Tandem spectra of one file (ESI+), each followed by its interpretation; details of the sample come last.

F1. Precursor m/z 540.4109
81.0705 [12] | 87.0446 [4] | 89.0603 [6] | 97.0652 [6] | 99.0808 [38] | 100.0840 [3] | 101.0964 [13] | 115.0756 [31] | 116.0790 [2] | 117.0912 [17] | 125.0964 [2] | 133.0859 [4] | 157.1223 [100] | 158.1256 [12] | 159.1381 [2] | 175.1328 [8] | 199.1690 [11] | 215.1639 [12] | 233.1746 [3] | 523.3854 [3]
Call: Likely formula C27H54O9 ([M+NH4]+, ion C27H58NO9+). Estimated probability 0.96. Retention time: 305 s.
Annotated peaks: 81.0705: C6H9+ | 89.0603: C4H9O2+ | 97.0652: C6H9O+ | 99.0808: C6H11O+ | 101.0964: C6H13O+ | 115.0756: C6H11O2+ | 117.0912: C6H13O2+ | 157.1223: C9H17O2+ | 175.1328: C9H19O3+ | 199.1690: C12H23O2+ | 215.1639: C12H23O3+
Structure candidates for C27H54O9 [M+NH4]+, most likely first: C=CCOCC(C)OCC(C)OCC(C)OCC(C)OCC(C)OCC(C)OCC(C)OCC(C)O (in silico): 20% | other: 80%

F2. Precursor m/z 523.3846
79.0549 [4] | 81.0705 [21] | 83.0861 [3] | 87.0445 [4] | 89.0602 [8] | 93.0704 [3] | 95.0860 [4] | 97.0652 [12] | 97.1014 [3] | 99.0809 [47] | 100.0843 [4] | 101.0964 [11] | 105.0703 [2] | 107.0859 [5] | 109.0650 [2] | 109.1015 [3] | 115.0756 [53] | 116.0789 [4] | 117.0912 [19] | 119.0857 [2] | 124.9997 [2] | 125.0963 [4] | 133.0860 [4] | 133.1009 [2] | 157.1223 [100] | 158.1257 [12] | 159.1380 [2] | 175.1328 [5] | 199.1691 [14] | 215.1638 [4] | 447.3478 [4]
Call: The ion is C27H55O9+. This ion alone may not settle the call. Estimated probability 0.96. Retention time: 305 s.
Annotated peaks: 79.0549: C6H7+ | 81.0705: C6H9+ | 87.0445: C4H7O2+ | 89.0602: C4H9O2+ | 97.0652: C6H9O+ | 99.0809: C6H11O+ | 101.0964: C6H13O+ | 107.0859: C8H11+ | 115.0756: C6H11O2+ | 117.0912: C6H13O2+ | 125.0963: C8H13O+ | 157.1223: C9H17O2+ | 175.1328: C9H19O3+ | 199.1691: C12H23O2+

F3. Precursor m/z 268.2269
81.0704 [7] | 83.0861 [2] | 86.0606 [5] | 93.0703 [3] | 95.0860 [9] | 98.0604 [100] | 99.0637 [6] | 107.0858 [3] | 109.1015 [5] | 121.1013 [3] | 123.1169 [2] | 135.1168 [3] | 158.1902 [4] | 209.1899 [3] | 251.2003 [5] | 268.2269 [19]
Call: The ion is C16H30NO2+. Estimated probability 0.95. Retention time: 308 s.
Annotated peaks: 81.0704: C6H9+ | 86.0606: C4H8NO+ | 95.0860: C7H11+ | 98.0604: C5H8NO+ | 109.1015: C8H13+ | 158.1902: C10H24N+ | 251.2003: C16H27O2+ | 268.2269: precursor

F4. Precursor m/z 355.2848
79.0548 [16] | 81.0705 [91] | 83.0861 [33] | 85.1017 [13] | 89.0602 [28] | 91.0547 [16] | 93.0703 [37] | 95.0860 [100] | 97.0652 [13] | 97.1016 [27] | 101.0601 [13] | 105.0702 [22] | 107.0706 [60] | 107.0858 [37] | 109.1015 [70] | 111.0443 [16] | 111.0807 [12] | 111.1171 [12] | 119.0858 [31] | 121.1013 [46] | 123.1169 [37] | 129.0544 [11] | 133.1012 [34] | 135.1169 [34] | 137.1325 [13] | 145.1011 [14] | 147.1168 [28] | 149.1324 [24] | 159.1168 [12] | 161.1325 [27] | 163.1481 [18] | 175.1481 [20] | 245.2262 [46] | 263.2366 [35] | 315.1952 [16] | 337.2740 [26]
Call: C21H38O4, [M+H]+: MG 18:2 or an isomer (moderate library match). Double-bond position and branching are not determined. Retention time: 311 s.
Annotated peaks: 79.0548: C6H7+ | 81.0705: C6H9+ | 83.0861: C6H11+ | 85.1017: C6H13+ | 91.0547: C7H7+ | 93.0703: C7H9+ | 95.0860: C7H11+ | 97.0652: C6H9O+ | 97.1016: C7H13+ | 105.0702: C8H9+ | 107.0858: C8H11+ | 109.1015: C8H13+ | 111.0807: C7H11O+ | 111.1171: C8H15+ | 119.0858: C9H11+ | 121.1013: C9H13+ | 123.1169: C9H15+ | 135.1169: C10H15+ | 137.1325: C10H17+ | 147.1168: C11H15+ | 149.1324: C11H17+ | 161.1325: C12H17+ | 163.1481: C12H19+ | 175.1481: C13H19+ | 245.2262: C18H29+ | 263.2366: C18H31O+ | 337.2740: C21H37O3+

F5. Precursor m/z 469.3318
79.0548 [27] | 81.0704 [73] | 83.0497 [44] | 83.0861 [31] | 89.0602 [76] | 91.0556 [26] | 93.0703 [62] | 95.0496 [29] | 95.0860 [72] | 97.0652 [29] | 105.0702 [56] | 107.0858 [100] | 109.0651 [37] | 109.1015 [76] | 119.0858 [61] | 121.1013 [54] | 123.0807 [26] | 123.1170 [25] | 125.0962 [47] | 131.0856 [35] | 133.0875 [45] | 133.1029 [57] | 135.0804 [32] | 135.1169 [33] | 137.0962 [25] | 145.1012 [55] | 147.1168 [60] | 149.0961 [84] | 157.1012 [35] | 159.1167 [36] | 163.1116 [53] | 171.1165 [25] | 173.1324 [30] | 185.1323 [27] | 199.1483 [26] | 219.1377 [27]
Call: Ion formula probably C30H45O4+. Estimated probability 0.78. Retention time: 311 s.
Annotated peaks: 79.0548: C6H7+ | 81.0704: C6H9+ | 83.0497: C5H7O+ | 83.0861: C6H11+ | 93.0703: C7H9+ | 95.0496: C6H7O+ | 95.0860: C7H11+ | 97.0652: C6H9O+ | 105.0702: C8H9+ | 107.0858: C8H11+ | 109.0651: C7H9O+ | 109.1015: C8H13+ | 119.0858: C9H11+ | 121.1013: C9H13+ | 123.0807: C8H11O+ | 123.1170: C9H15+ | 125.0962: C8H13O+ | 131.0856: C10H11+ | 135.0804: C9H11O+ | 135.1169: C10H15+ | 137.0962: C9H13O+ | 145.1012: C11H13+ | 147.1168: C11H15+ | 149.0961: C10H13O+ | 157.1012: C12H13+ | 159.1167: C12H15+ | 163.1116: C11H15O+ | 171.1165: C13H15+ | 173.1324: C13H17+ | 185.1323: C14H17+ | 199.1483: C15H19+ | 219.1377: C14H19O2+

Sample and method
Listed for the study as a whole: Homo sapiens, environmental samples
Mass spectrometer: Orbitrap (Q-Exactive)
Preparation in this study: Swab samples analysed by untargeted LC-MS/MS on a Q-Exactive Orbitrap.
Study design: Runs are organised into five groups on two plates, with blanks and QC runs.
This injection: material: swab
Accession: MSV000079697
